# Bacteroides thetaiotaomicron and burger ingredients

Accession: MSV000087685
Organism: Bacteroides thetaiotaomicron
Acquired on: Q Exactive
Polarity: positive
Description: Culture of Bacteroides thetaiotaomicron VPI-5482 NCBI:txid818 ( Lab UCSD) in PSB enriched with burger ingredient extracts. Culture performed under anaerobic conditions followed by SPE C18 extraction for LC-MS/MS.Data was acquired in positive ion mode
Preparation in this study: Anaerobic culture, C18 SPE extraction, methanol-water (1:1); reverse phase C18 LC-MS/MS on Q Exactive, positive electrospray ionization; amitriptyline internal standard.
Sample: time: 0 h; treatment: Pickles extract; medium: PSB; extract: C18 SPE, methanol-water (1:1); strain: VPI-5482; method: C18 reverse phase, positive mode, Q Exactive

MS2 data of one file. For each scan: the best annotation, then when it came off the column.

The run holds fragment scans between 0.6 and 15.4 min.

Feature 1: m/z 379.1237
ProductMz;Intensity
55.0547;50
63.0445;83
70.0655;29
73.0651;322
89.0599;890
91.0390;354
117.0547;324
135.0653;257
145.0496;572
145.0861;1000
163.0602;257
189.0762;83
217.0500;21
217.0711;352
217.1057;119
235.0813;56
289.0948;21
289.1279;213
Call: Composition C15H23O11+; not identified further. Another ion of the same compound would help confirm this. Estimated probability 0.90. Observed at 8.1 min.
Peak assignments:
- 55.0547 C4H7+
- 63.0445 C2H7O2+
- 73.0651 C4H9O+
- 89.0599 C4H9O2+
- 91.0390 C3H7O3+
- 117.0547 C5H9O3+
- 135.0653 C5H11O4+
- 145.0496 C6H9O4+
- 145.0861 C7H13O3+
- 163.0602 C6H11O5+
- 189.0762 C8H13O5+
- 217.0711 C9H13O6+
- 235.0813 C9H15O7+
- 289.1279 C13H21O7+ loss of C2H2O4

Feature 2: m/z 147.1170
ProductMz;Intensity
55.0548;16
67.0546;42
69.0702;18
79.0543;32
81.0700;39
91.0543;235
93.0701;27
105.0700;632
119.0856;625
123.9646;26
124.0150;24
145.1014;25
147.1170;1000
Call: Composition C11H15+; not identified further. Estimated probability 1.00. Observed at 8.4 min.
Peak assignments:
- 67.0546 C5H7+ loss of C6H8
- 79.0543 C6H7+ loss of C5H8
- 81.0700 C6H9+ loss of C5H6
- 91.0543 C7H7+ loss of C4H8
- 93.0701 C7H9+ loss of C4H6
- 105.0700 C8H9+ loss of C3H6
- 119.0856 C9H11+ loss of C2H4
- 147.1170 C11H15+ precursor

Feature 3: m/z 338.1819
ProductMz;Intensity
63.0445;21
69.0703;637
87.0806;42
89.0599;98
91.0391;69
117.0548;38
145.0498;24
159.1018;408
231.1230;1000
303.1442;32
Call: C14H28NO8+; most likely C14H24O8 as [M+NH4]+. No structure assigned. Class: Peptidomimetics. Estimated probability 0.99. Observed at 7.7 min.
Peak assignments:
- 69.0703 C5H9+
- 87.0806 C5H11O+
- 89.0599 C4H9O2+
- 91.0391 C3H7O3+
- 159.1018 C8H15O3+
- 231.1230 C11H19O5+

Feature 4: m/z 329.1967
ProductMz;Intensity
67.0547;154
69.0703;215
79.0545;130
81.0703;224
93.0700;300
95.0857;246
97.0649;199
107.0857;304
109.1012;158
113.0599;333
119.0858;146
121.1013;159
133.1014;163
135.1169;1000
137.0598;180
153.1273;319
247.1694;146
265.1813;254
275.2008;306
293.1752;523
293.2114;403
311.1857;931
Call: Composition C17H29O6+; not identified further. Estimated probability 0.99. Observed at 9.0 min.
Peak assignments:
- 67.0547 C5H7+
- 69.0703 C5H9+
- 79.0545 C6H7+
- 81.0703 C6H9+
- 93.0700 C7H9+
- 95.0857 C7H11+
- 97.0649 C6H9O+
- 107.0857 C8H11+
- 109.1012 C8H13+
- 113.0599 C6H9O2+
- 119.0858 C9H11+
- 121.1013 C9H13+
- 133.1014 C10H13+
- 135.1169 C10H15+
- 137.0598 C8H9O2+
- 153.1273 C10H17O+
- 247.1694 C16H23O2+ loss of CH6O4
- 293.1752 C17H25O4+ loss of 2 H2O
- 311.1857 C17H27O5+ loss of H2O

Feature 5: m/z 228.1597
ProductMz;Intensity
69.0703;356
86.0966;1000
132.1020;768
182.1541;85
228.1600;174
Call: Composition C12H22NO3+; not identified further. Estimated probability 1.00. Observed at 8.8 min.
Peak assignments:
- 69.0703 C5H9+
- 86.0966 C5H12N+
- 132.1020 C6H14NO2+ loss of C6H8O
- 182.1541 C11H20NO+ loss of CH2O2
- 228.1600 C12H22NO3+ precursor

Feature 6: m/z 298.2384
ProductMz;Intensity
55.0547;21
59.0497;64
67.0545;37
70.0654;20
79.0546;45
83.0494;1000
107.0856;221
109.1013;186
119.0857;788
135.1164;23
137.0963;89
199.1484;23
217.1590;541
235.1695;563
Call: Composition C17H32NO3+; not identified further. Estimated probability 1.00. Observed at 8.3 min.
Peak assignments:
- 59.0497 C3H7O+
- 79.0546 C6H7+
- 83.0494 C5H7O+
- 107.0856 C8H11+
- 109.1013 C8H13+
- 119.0857 C9H11+
- 137.0963 C9H13O+
- 217.1590 C15H21O+ loss of C2H11NO2
- 235.1695 C15H23O2+ loss of C2H9NO

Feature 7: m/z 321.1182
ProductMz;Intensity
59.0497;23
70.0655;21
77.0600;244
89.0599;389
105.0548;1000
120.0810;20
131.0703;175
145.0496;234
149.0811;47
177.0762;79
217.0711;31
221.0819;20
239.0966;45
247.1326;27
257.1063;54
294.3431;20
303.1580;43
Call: Tentative composition C13H21O9+. Estimated probability 0.57. Observed at 8.4 min.
Chance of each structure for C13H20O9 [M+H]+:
- 0.13 COC(=O)C(C)OC(=O)C(C)OC(=O)C(C)OC(=O)C(C)O (in silico)
- 0.87 none of these
Peak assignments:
- 77.0600 C3H9O2+
- 89.0599 C4H9O2+
- 105.0548 C4H9O3+
- 131.0703 C6H11O3+
- 145.0496 C6H9O4+
- 149.0811 C6H13O4+
- 177.0762 C7H13O5+

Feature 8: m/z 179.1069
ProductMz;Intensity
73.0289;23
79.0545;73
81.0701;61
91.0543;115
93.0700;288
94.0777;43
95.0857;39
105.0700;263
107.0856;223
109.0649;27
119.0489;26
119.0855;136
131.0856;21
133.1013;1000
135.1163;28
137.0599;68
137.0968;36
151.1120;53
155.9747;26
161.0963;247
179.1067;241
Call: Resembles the [M+H-2H2O]+ spectrum of Dihydrojasmonic Acid (CCCCCC1C(=O)CCC1CC(=O)O, m/z 177.1274); the precursor differs by +O -CH2. Ion formula C11H15O2+. The scaffold is a hypothesis. Observed at 8.8 min.
Peak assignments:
- 73.0289 C3H5O2+
- 79.0545 C6H7+
- 81.0701 C6H9+ loss of C5H6O2
- 91.0543 C7H7+ loss of C4H8O2
- 93.0700 C7H9+ loss of C4H6O2
- 95.0857 C7H11+ loss of C4H4O2
- 105.0700 C8H9+ loss of C3H6O2
- 107.0856 C8H11+ loss of C3H4O2
- 109.0649 C7H9O+ loss of C4H6O
- 119.0489 C8H7O+ loss of C3H8O
- 119.0855 C9H11+ loss of C2H4O2
- 131.0856 C10H11+ loss of CH4O2
- 133.1013 C10H13+ loss of CH2O2
- 135.1163 C10H15+ loss of CO2
- 137.0599 C8H9O2+ loss of C3H6
- 137.0968 C9H13O+ loss of C2H2O
- 151.1120 C10H15O+ loss of CO
- 161.0963 C11H13O+ loss of H2O
- 179.1067 C11H15O2+ precursor

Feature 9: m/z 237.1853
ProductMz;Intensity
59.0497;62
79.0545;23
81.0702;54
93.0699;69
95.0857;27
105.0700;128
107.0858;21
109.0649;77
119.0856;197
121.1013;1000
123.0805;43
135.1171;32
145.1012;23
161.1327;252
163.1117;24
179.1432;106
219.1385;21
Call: Composition C15H25O2+; not identified further. Estimated probability 1.00. Observed at 8.3 min.
Peak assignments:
- 59.0497 C3H7O+
- 81.0702 C6H9+
- 93.0699 C7H9+
- 105.0700 C8H9+
- 109.0649 C7H9O+
- 119.0856 C9H11+
- 121.1013 C9H13+
- 123.0805 C8H11O+
- 161.1327 C12H17+ loss of C3H8O2
- 179.1432 C12H19O+ loss of C3H6O
